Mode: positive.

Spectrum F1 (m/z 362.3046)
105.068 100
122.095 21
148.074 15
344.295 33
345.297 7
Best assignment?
Assigned ions: 344.295 C23H38NO+, 122.095 C8H12N+, 105.068 C8H9+. The ion is C23H40NO2+. Likely class: Fatty Acyls. Observed at 11.9 min.

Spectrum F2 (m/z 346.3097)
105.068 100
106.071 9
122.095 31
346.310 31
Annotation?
Likely formula C23H39NO ([M+H]+, ion C23H40NO+). Likely class: Fatty Acyls. Observed at 13.1 min.
Candidates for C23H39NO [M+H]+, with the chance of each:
  N-(2-phenylethyl)pentadecanamide, CCCCCCCCCCCCCCC(=O)NCCc1ccccc1 5%
  none of these 95%

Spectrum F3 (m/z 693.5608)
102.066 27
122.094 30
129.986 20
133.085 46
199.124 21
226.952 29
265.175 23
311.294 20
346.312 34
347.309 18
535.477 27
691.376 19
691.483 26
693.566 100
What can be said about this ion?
No annotation. Observed at 13.3 min.

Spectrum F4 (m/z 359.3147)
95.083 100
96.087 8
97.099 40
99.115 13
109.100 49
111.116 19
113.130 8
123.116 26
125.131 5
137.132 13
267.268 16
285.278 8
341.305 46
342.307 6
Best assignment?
Main product ions: 341.305 C21H41O3+, 109.100 C8H13+, 95.083 C7H11+. [M+H]+ of MG 18:0, C21H42O4. Observed at 13.7 min.

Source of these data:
Organism: Xenorhabdus
MS platform: impact
Study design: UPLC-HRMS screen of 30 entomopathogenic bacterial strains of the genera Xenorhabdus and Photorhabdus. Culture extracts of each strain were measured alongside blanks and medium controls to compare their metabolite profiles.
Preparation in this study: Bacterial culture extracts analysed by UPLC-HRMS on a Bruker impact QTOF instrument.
Study: Xenorhabdus Photorhabdus GoetheUni
Keywords: Xenorhabdus, Photorhabus
Accession: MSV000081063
